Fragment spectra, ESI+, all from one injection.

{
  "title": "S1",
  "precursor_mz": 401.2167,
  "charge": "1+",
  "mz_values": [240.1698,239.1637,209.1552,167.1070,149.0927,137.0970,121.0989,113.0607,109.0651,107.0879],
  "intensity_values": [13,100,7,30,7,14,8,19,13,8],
  "annotation": ["","C14H23O3+ loss of C6H10O5","C13H21O2+ loss of C7H12O6","C10H15O2+","","C9H13O+","","C6H9O2+","C7H9O+",""]
}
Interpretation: C20H33O8+; most likely C20H32O8 as [M+H]+. No structure assigned. Estimated probability 0.93. RT 2.3 min.

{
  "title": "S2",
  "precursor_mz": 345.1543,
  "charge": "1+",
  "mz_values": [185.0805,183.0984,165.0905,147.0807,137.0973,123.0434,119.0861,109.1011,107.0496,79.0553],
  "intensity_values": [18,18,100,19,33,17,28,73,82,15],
  "annotation": ["C9H13O4+ loss of C7H12O4","","C10H13O2+ loss of C6H12O6","C10H11O+ loss of C6H14O7","C9H13O+","C7H7O2+","C9H11+","C8H13+","C7H7O+","C6H7+"]
}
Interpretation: Composition C16H25O8+; not identified further. Estimated probability 0.96. RT 2.4 min.

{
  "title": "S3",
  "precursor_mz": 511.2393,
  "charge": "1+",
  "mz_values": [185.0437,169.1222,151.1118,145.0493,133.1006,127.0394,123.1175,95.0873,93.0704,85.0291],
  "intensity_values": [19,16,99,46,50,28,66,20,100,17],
  "annotation": ["C8H9O5+","C10H17O2+","C10H15O+","C6H9O4+","C10H13+","C6H7O3+","C9H15+","","C7H9+","C4H5O2+"]
}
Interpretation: Composition C22H39O13+; not identified further. Estimated probability 0.96. RT 2.6 min.

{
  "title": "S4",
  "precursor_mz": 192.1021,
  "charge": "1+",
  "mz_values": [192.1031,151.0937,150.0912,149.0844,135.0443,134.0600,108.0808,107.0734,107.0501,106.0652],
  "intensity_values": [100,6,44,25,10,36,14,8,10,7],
  "annotation": ["C11H14NO2+ (precursor)","","C9H12NO+ loss of C2H2O","C9H11NO+•","C8H7O2+ loss of C3H7N","C8H8NO+ loss of C3H6O","C7H10N+ loss of C4H4O2","C7H9N+•","C7H7O+ loss of C4H7NO","C7H8N+ loss of C4H6O2"]
}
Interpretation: Composition C11H14NO2+; not identified further. Likely class: Pyridines and derivatives. Estimated probability 1.00. RT 2.7 min.

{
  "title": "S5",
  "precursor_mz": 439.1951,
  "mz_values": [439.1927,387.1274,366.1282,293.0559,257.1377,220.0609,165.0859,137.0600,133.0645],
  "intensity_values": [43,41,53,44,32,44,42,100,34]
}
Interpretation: Not annotated. RT 3.0 min.

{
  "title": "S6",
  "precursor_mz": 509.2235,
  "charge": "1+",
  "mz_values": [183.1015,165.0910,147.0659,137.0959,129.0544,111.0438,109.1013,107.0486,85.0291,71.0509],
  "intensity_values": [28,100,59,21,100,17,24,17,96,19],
  "annotation": ["C10H15O3+","C10H13O2+","C6H11O4+","C9H13O+","C6H9O3+","C6H7O2+","C8H13+","C7H7O+","C4H5O2+",""]
}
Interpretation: C22H37O13+; most likely C22H36O13 as [M+H]+. No structure assigned. Estimated probability 0.95. RT 3.2 min.

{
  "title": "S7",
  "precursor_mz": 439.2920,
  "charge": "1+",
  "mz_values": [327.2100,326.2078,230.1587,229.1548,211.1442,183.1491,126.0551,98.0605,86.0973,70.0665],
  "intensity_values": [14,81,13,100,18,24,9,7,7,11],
  "annotation": ["","C16H28N3O4+ loss of C6H11NO","","C11H21N2O3+","C11H19N2O2+","C10H19N2O+","C6H8NO2+","C5H8NO+","C5H12N+","C4H8N+"]
}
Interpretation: C22H39N4O5+; most likely C22H38N4O5 as [M+H]+. No structure assigned. Likely class: Polypeptides. Estimated probability 1.00. RT 3.8 min.
Chance of each structure for C22H38N4O5 [M+H]+: CC(C)CC(N)C(=O)N1CCCC1C(=O)N1CCCC1C(=O)NC(CC(C)C)C(=O)O: 13%; CCC(C)C(N)C(=O)N1CCCC1C(=O)N1CCCC1C(=O)NC(CC(C)C)C(=O)O (in silico): 6%; CCC(C)C(N)C(=O)N1CCCC1C(=O)N1CCCC1C(=O)NC(C(=O)O)C(C)CC (in silico): 5%; CCC(C)C(NC(=O)C1CCCN1C(=O)C1CCCN1C(=O)C(N)CC(C)C)C(=O)O (in silico): 4%; none of these: 72%

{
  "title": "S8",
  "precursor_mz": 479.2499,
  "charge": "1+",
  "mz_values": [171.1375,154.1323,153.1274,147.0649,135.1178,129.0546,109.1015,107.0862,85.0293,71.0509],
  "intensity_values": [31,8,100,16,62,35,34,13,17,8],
  "annotation": ["C10H19O2+","","C10H17O+","C6H11O4+","C10H15+","C6H9O3+","C8H13+","C8H11+","C4H5O2+",""]
}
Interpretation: Composition C22H39O11+; not identified further. Estimated probability 0.99. RT 3.9 min.

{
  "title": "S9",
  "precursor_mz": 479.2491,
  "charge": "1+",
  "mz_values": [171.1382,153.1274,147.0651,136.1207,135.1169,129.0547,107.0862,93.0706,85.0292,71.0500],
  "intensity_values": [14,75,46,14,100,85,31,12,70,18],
  "annotation": ["C10H19O2+","C10H17O+","C6H11O4+","","C10H15+","C6H9O3+","C8H11+","C7H9+","C4H5O2+","C4H7O+"]
}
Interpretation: C22H39O11+; most likely C22H38O11 as [M+H]+. No structure assigned. Estimated probability 0.71. RT 4.0 min.

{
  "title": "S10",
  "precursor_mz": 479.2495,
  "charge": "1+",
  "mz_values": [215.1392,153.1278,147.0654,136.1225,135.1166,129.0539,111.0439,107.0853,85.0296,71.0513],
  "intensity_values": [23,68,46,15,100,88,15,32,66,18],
  "annotation": ["","C10H17O+","C6H11O4+","","C10H15+","C6H9O3+","C6H7O2+","C8H11+","C4H5O2+",""]
}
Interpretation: C22H39O11+; most likely C22H38O11 as [M+H]+. No structure assigned. Estimated probability 0.71. RT 4.0 min.

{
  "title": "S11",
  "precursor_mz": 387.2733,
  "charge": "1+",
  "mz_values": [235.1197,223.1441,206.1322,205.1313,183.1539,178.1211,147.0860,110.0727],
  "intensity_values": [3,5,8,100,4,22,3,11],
  "annotation": ["","C12H19N2O2+ loss of C8H17N2Na","","C10H18N2NaO+ loss of C10H18N2O","","C9H17NNaO+","",""]
}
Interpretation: Composition C20H36N4NaO2+; not identified further. Estimated probability 0.98. RT 4.2 min.

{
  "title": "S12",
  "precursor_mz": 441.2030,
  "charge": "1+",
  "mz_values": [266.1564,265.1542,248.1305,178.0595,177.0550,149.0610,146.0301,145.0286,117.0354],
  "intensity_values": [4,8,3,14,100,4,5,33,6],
  "annotation": ["","C14H21N2O3+ (piece *NCCCCNC(=O)C=Cc1ccc(O)c(OC)c1)","C14H18NO3+ (piece *CCCCNC(=O)C=Cc1ccc(O)c(OC)c1)","","C10H9O3+ feruloyl acylium","C9H9O2+ (piece *C=Cc1ccc(O)c(OC)c1)","","C9H5O2+",""]
}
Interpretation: Diferuloyl putrescine, C24H28N2O6, [M+H]+, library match (level 2). SMILES COc1cc(C=CC(=O)NCCCCNC(=O)C=Cc2ccc(O)c(OC)c2)ccc1O Stereochemistry is not determined. RT 4.5 min.

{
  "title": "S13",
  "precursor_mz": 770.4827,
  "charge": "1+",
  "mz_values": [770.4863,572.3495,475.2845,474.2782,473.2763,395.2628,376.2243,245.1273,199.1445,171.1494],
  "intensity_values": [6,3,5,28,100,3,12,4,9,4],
  "annotation": ["C40H64N7O8+ (precursor)","","","","","","","","C10H19N2O2+",""]
}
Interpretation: C40H64N7O8+; most likely C40H63N7O8 as [M+H]+. No structure assigned. Estimated probability 0.96. RT 4.8 min.
Chance of each structure for C40H63N7O8 [M+H]+: CC(C)CC(NC(=O)C(Cc1ccccc1)NC(=O)C1CCCN1C(=O)C1CCCN1C(=O)C(NC(=O)C(NC(=O)C(N)C(C)C)C(C)C)C(C)C)C(=O)O (in silico): 15%; none of these: 85%

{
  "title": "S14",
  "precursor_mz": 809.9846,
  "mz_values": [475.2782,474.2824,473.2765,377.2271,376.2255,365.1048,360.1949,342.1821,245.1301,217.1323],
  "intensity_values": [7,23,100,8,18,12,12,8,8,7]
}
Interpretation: Not annotated. RT 5.3 min.

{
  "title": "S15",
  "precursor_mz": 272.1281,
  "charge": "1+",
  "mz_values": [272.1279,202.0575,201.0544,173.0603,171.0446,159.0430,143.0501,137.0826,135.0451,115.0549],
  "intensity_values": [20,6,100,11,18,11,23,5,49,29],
  "annotation": ["C16H18NO3+ (precursor)","","C12H9O3+ (piece *C(=O)C=CC=Cc1ccc2c(c1)OCO2)","C11H9O2+ (piece *C=CC=Cc1ccc2c(c1)OCO2)","C11H7O2+ loss of C5H11NO","","C10H7O+ loss of C6H11NO2","","C8H7O2+ loss of C8H11NO","C9H7+ loss of C7H11NO3"]
}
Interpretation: [M+H]+, C16H17NO3, O1COc2ccc(C=CC=CC(=O)N3CCCC3)cc21, Piperyline [level 2]. RT 5.6 min.

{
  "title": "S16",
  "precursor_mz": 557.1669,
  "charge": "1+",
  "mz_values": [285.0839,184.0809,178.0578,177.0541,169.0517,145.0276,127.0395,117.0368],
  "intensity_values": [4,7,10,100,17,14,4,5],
  "annotation": ["C9H17O10+","","","C10H9O3+","","C9H5O2+","C6H7O3+",""]
}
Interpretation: Composition C28H29O12+; not identified further. Likely class: Cinnamic acids and derivatives. Estimated probability 0.91. RT 5.6 min.

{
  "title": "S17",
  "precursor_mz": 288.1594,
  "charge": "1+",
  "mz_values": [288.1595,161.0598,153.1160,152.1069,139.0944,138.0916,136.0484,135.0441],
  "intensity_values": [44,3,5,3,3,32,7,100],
  "annotation": ["C17H22NO3+ (precursor)","C10H9O2+ loss of C7H13NO","","C9H14NO+ (piece *CC=CC(=O)N1CCCCC1)","","C8H12NO+ (piece *C=CC(=O)N1CCCCC1)","","C8H7O2+ methylenedioxybenzyl or methoxybenzoyl"]
}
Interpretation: Putatively Piperanine (C17H21NO3, [M+H]+): O=C(C=CCCc1ccc2c(c1)OCO2)N1CCCCC1. (Organoheterocyclic compounds / Benzodioxoles). RT 6.0 min.

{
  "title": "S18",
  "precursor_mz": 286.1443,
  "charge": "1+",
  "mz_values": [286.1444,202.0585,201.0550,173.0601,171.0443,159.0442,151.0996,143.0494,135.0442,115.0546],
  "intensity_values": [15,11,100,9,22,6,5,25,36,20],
  "annotation": ["C17H20NO3+ (precursor)","","C12H9O3+ (piece *C(=O)C=CC=Cc1ccc2c(c1)OCO2)","C11H9O2+ (piece *C=CC=Cc1ccc2c(c1)OCO2)","C11H7O2+ loss of C6H13NO","C10H7O2+ loss of C7H13NO","","C10H7O+ loss of C7H13NO2","C8H7O2+ loss of C9H13NO","C9H7+ loss of C8H13NO3"]
}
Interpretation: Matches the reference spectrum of Piperine. Formula C17H19NO3, ion [M+H]+, structure O=C(C=CC=Cc1ccc2c(c1)OCO2)N1CCCCC1. RT 6.1 min.

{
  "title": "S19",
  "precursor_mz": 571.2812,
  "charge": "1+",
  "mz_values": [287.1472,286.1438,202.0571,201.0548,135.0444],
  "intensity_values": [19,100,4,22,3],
  "annotation": ["","C17H20NO3+","","C12H9O3+",""]
}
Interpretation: Composition C34H39N2O6+; not identified further. Estimated probability 1.00. RT 6.1 min.

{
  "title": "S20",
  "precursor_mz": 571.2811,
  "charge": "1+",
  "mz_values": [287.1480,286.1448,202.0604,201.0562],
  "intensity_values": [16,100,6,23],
  "annotation": ["","C17H20NO3+","","C12H9O3+"]
}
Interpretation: Composition C34H39N2O6+; not identified further. Likely class: Benzodioxoles. Estimated probability 1.00. RT 6.1 min.

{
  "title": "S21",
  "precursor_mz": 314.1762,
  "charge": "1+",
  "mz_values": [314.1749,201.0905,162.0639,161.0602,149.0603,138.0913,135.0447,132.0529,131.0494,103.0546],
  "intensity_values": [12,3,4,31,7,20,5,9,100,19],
  "annotation": ["C19H24NO3+ (precursor)","","","C10H9O2+ loss of C9H15NO","C9H9O2+ loss of C10H15NO","C8H12NO+ loss of C11H12O2","C8H7O2+ loss of C11H17NO","","C9H7O+ loss of C10H17NO2","C8H7+"]
}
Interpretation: Composition C19H24NO3+; not identified further. Likely class: Benzodioxoles. Estimated probability 1.00. RT 6.5 min.

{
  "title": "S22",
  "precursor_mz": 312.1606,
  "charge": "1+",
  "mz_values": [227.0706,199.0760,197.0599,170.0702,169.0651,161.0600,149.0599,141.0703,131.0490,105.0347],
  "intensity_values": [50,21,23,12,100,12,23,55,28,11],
  "annotation": ["C14H11O3+ loss of C5H11N","C13H11O2+ loss of C6H11NO","C13H9O2+ loss of C6H13NO","","C12H9O+ loss of C7H13NO2","C10H9O2+ loss of C9H13NO","C9H9O2+ loss of C10H13NO","C11H9+ loss of C8H13NO3","C9H7O+ loss of C10H15NO2","C7H5O+"]
}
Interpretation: Composition C19H22NO3+; not identified further. Likely class: Benzodioxoles. Estimated probability 1.00. RT 6.6 min.

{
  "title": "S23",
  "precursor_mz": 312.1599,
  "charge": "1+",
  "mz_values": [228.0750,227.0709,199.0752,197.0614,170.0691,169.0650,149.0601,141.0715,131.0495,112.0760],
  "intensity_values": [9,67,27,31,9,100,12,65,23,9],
  "annotation": ["","C14H11O3+ loss of C5H11N","C13H11O2+ loss of C6H11NO","C13H9O2+ loss of C6H13NO","","C12H9O+ loss of C7H13NO2","C9H9O2+ loss of C10H13NO","C11H9+ loss of C8H13NO3","C9H7O+ loss of C10H15NO2","C6H10NO+"]
}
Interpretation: Composition C19H22NO3+; not identified further. Likely class: Benzodioxoles. Estimated probability 1.00. RT 6.6 min.

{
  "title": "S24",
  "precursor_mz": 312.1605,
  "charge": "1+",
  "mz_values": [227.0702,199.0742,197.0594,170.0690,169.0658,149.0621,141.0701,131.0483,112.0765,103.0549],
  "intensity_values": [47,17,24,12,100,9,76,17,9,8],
  "annotation": ["C14H11O3+ loss of C5H11N","","C13H9O2+ loss of C6H13NO","","C12H9O+ loss of C7H13NO2","","C11H9+ loss of C8H13NO3","C9H7O+ loss of C10H15NO2","C6H10NO+","C8H7+"]
}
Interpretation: Composition C19H22NO3+; not identified further. Likely class: Benzodioxoles. Estimated probability 1.00. RT 6.6 min.

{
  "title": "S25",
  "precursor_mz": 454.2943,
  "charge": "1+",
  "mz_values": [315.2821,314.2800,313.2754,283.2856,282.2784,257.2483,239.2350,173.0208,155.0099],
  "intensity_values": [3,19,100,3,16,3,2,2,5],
  "annotation": ["","","C19H37O3+ loss of C2H8NO4P","","C18H36NO+ loss of C3H9O6P","","","","C3H8O5P+"]
}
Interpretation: lysophosphatidylethanolamine; LPE 16:0; C21H44NO7P; [M+H]+. Branching and the place of the chain on the backbone are not determined. RT 7.0 min.

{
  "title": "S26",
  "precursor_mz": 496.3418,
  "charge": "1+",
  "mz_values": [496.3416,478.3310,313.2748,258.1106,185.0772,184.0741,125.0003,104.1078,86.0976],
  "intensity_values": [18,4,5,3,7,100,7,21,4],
  "annotation": ["C24H51NO7P+ (precursor)","C24H49NO6P+ loss of H2O","C19H37O3+ loss of C5H14NO4P","","","C5H15NO4P+","C2H6O4P+","C5H14NO+","C5H12N+"]
}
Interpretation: LPC 16:0, C24H50NO7P, [M+H]+; lysophosphatidylcholine by its class-specific fragments. RT 7.0 min.

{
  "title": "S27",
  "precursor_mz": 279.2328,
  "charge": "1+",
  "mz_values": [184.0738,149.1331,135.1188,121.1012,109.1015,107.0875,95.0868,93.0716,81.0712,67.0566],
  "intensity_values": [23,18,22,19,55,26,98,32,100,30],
  "annotation": ["","C11H17+ loss of C7H14O2","","C9H13+ loss of C9H18O2","C8H13+ loss of C10H18O2","","C7H11+ loss of C11H20O2","","C6H9+ loss of C12H22O2",""]
}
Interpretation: Composition C18H31O2+; not identified further. Estimated probability 1.00. RT 7.1 min.

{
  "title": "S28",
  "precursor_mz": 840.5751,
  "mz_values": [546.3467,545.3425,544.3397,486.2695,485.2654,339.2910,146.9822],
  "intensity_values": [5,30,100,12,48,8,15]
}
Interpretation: Unknown. RT 7.1 min.

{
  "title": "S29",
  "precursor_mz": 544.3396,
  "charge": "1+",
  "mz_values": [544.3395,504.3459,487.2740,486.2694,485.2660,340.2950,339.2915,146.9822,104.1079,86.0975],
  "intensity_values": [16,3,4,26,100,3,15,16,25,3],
  "annotation": ["C26H52NNaO7P+ (precursor)","","","","C23H43NaO7P+ loss of C3H9N","","C21H39O3+","C2H5NaO4P+","C5H14NO+",""]
}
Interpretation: C26H52NNaO7P+; most likely C26H52NO7P as [M+Na]+. No structure assigned. Estimated probability 0.99. RT 7.2 min.

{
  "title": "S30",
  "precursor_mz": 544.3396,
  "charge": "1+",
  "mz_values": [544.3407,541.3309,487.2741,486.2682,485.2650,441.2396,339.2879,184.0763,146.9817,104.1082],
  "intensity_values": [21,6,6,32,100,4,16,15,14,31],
  "annotation": ["C26H52NNaO7P+ (precursor)","","","","C23H43NaO7P+ loss of C3H9N","C21H39NaO6P+ loss of C5H13NO","","C12H10NO+","C2H5NaO4P+","C5H14NO+"]
}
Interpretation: C26H52NNaO7P+; most likely C26H52NO7P as [M+Na]+. No structure assigned. Likely class: Glycerophospholipids. Estimated probability 0.98. RT 7.2 min.

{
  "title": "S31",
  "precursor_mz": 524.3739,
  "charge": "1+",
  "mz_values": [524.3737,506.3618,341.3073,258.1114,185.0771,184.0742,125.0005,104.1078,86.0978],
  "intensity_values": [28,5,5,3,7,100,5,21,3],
  "annotation": ["C26H55NO7P+ (precursor)","C26H53NO6P+ loss of H2O","C21H41O3+ loss of C5H14NO4P","","","C5H15NO4P+","C2H6O4P+","C5H14NO+",""]
}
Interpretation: LPC 18:0, C26H54NO7P, [M+H]+; lysophosphatidylcholine by its class-specific fragments. RT 7.6 min.

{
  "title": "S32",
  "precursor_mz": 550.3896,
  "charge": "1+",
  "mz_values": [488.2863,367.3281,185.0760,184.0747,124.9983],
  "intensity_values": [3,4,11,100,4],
  "annotation": ["","","","C5H15NO4P+",""]
}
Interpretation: [M+H]+ of LPC 20:1, C28H56NO7P. Estimated probability 0.98. RT 7.7 min.

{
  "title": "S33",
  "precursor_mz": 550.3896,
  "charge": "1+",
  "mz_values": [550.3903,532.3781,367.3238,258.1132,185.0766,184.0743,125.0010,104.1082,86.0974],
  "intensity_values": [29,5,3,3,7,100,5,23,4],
  "annotation": ["C28H57NO7P+ (precursor)","C28H55NO6P+ loss of H2O","","","","C5H15NO4P+","C2H6O4P+","C5H14NO+",""]
}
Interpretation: LPC 20:1, C28H56NO7P, [M+H]+; lysophosphatidylcholine by its class-specific fragments. RT 7.8 min.

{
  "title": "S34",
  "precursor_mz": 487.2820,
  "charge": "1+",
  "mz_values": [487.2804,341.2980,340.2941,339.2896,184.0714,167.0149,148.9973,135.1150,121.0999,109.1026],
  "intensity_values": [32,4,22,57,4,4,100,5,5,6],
  "annotation": ["C23H45NaO7P+ (precursor)","","","","","","C2H7NaO4P+","","","C8H13+"]
}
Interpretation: C23H45NaO7P+; most likely C23H45O7P as [M+Na]+. No structure assigned. Likely class: Glycerophospholipids. Estimated probability 0.94. RT 8.0 min.
Chance of each structure for C23H45O7P [M+Na]+: CCCCCCCCC=CCCCCCCCC(=O)OCC(O)COP(=O)(O)OCC: 45%; CCCCCCCCC=CCCCCCCCC(=O)OCC(O)COP(=O)(OC)OC: 25%; none of these: 30%

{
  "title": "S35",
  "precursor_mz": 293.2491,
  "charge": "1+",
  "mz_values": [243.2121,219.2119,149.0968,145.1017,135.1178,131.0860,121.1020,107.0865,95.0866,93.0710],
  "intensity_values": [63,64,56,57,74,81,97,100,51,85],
  "annotation": ["C18H27+ loss of CH6O2","C16H27+ loss of C3H6O2","C10H13O+ loss of C9H20O","C11H13+ loss of C8H20O2","C10H15+ loss of C9H18O2","C10H11+ loss of C9H22O2","C9H13+ loss of C10H20O2","C8H11+ loss of C11H22O2","C7H11+ loss of C12H22O2","C7H9+"]
}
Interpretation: Composition C19H33O2+; not identified further. Estimated probability 1.00. RT 8.1 min.

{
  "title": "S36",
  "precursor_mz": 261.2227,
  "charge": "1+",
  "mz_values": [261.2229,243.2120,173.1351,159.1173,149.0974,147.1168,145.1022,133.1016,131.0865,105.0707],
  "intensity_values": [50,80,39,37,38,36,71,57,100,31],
  "annotation": ["C18H29O+ (precursor)","C18H27+ loss of H2O","","C12H15+ loss of C6H14O","C10H13O+ loss of C8H16","C11H15+ loss of C7H14O","C11H13+ loss of C7H16O","C10H13+ loss of C8H16O","C10H11+ loss of C8H18O","C8H9+ loss of C10H20O"]
}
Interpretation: Composition C18H29O+; not identified further. Estimated probability 1.00. RT 8.1 min.

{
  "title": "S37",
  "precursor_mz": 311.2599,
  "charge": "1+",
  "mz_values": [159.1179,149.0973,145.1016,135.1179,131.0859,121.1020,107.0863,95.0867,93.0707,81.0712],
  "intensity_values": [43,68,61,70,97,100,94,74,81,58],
  "annotation": ["C12H15+ loss of C7H20O3","C10H13O+ loss of C9H22O2","C11H13+ loss of C8H22O3","C10H15+ loss of C9H20O3","C10H11+ loss of C9H24O3","C9H13+ loss of C10H22O3","C8H11+","C7H11+","C7H9+","C6H9+"]
}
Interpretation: Composition C19H35O3+; not identified further. Estimated probability 1.00. RT 8.1 min.

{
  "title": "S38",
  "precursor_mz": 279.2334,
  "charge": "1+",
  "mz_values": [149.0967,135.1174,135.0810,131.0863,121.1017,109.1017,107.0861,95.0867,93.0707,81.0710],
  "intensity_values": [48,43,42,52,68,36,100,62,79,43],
  "annotation": ["C10H13O+ loss of C8H18O","C10H15+ loss of C8H16O2","C9H11O+ loss of C9H20O","C10H11+ loss of C8H20O2","C9H13+ loss of C9H18O2","C8H13+ loss of C10H18O2","C8H11+ loss of C10H20O2","C7H11+ loss of C11H20O2","C7H9+ loss of C11H22O2","C6H9+ loss of C12H22O2"]
}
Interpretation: Composition C18H31O2+; not identified further. Estimated probability 1.00. RT 8.2 min.

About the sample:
Source given for the study: food metagenome
MS platform: maXis
Setting: solid material, frozen
Material: Pine_nuts_Pignolias
Extract: ethanol-water (19:1)
Method: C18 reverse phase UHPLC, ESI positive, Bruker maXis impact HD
Food category: food_source_plant
Dataset: GFOP - Food - Beverage - Data set 1
MassIVE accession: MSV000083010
